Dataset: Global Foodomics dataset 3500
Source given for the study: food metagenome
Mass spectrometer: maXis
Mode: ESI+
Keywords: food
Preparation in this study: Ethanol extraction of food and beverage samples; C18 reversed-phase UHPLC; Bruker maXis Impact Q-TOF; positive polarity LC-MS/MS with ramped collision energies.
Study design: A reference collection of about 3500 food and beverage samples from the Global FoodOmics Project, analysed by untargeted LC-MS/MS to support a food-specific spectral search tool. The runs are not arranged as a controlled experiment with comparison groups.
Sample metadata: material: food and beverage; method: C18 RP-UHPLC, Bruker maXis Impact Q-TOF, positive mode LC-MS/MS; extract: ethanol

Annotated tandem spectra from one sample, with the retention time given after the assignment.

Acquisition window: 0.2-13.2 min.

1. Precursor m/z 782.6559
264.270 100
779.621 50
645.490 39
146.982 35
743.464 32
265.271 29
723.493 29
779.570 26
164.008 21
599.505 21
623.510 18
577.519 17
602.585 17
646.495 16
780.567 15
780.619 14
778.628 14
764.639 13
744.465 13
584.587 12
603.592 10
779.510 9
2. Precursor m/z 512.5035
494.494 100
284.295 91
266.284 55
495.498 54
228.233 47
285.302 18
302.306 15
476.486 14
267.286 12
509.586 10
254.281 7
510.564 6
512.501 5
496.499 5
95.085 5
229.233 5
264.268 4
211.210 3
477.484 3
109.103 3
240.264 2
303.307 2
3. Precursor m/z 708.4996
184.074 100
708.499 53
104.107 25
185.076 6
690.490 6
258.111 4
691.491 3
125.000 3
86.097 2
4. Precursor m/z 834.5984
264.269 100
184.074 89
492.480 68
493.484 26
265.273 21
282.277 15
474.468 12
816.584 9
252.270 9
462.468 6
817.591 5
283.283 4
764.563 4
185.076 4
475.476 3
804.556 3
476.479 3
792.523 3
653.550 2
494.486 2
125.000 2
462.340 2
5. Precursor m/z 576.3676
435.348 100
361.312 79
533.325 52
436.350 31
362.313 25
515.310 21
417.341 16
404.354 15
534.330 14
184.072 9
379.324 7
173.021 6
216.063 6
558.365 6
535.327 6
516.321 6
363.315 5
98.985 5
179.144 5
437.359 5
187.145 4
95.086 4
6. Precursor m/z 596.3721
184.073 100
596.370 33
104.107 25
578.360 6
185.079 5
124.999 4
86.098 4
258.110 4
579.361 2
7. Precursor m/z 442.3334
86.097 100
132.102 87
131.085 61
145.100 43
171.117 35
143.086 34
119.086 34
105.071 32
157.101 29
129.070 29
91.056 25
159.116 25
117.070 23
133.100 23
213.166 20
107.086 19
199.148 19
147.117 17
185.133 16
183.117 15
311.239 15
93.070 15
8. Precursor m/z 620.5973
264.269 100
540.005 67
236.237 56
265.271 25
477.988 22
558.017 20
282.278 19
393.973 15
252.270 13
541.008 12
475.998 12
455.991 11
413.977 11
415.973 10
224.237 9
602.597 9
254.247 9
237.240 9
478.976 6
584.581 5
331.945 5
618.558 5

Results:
1 (782.6559): [M+H]+ of HexCer 18:1;O2/22:1, C46H87NO8 (rule-based lipid annotation). Retention 11.7 min.
Peak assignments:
- m/z 264.270 C18H34N+
- m/z 577.519 C37H69O4+
- m/z 584.587 C41H76O+•
- m/z 602.585 C40H76NO2+
- m/z 623.510 C37H69NO6+•
- m/z 764.639 C46H86NO7+ (H2O lost)
2 (512.5035): Tentative: Cer 32:0;O2 (C32H65NO3, [M+H]+). Belongs to ceramide. Retention 11.0 min.
Peak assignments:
- m/z 95.085 C7H11+
- m/z 228.233 C14H30NO+
- m/z 266.284 C18H36N+
- m/z 284.295 C18H38NO+
- m/z 302.306 C18H40NO2+
- m/z 476.486 C32H62NO+ (2 H2O lost)
- m/z 494.494 C32H64NO2+ (H2O lost)
- m/z 512.501 C32H66NO3+ precursor
3 (708.4996): [M+H]+ of PC O-32:6, C40H70NO7P (rule-based lipid annotation). Retention 9.3 min.
Peak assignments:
- m/z 104.107 C5H14NO+
- m/z 690.490 C40H69NO6P+ (H2O lost)
- m/z 708.499 C40H71NO7P+ precursor
4 (834.5984): Fragments are those of a phosphatidylcholine. Mass fits PC 40:6, C48H84NO8P, as [M+H]+. Retention 9.6 min.
Peak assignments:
- m/z 252.270 C17H34N+
- m/z 264.269 C18H34N+
- m/z 282.277 C18H36NO+
- m/z 462.468 C31H60NO+
- m/z 474.468 C32H60NO+
- m/z 492.480 C32H62NO2+
- m/z 816.584 C48H83NO7P+ (H2O lost)
5 (576.3676): Ion formula C29H55NO8P+; adduct and structure open. Estimated probability 0.98. Retention 7.9 min.
Peak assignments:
- m/z 98.985 H4O4P+
- m/z 173.021 C3H10O6P+
- m/z 179.144 C12H19O+
- m/z 216.063 C5H15NO6P+
- m/z 361.312 C24H41O2+
- m/z 404.354 C26H46NO2+
- m/z 435.348 C27H47O4+
- m/z 515.310 C27H48O7P+ (C2H7NO lost)
- m/z 533.325 C27H50O8P+ (C2H5N lost)
6 (596.3721): LPC 24:6, C32H54NO7P, [M+H]+; lysophosphatidylcholine by its class-specific fragments. Retention 7.2 min.
Peak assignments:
- m/z 104.107 C5H14NO+
- m/z 124.999 C2H6O4P+
- m/z 258.110 C8H21NO6P+
- m/z 578.360 C32H53NO6P+ (H2O lost)
- m/z 596.370 C32H55NO7P+ precursor
7 (442.3334): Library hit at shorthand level: FA 22:6 amide of leucine | C28H43NO3 | [M+H]+. The chain is known only by its carbons and double bonds. Retention 8.5 min.
Peak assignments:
- m/z 86.097 C5H12N+
- m/z 93.070 C7H9+
- m/z 107.086 C8H11+
- m/z 117.070 C9H9+
- m/z 119.086 C9H11+
- m/z 129.070 C10H9+
- m/z 131.085 C10H11+
- m/z 132.102 C6H14NO2+
- m/z 143.086 C11H11+
- m/z 145.100 C11H13+
- m/z 147.117 C11H15+
- m/z 157.101 C12H13+
- m/z 159.116 C12H15+
- m/z 171.117 C13H15+
- m/z 183.117 C14H15+
- m/z 185.133 C14H17+
- m/z 199.148 C15H19+
8 (620.5973): Lipid: Cer 40:2;O2 (C40H77NO3, [M+H]+). Retention 13.1 min.
Peak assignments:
- m/z 224.237 C15H30N+
- m/z 236.237 C16H30N+
- m/z 252.270 C17H34N+
- m/z 254.247 C16H32NO+
- m/z 264.269 C18H34N+
- m/z 282.278 C18H36NO+
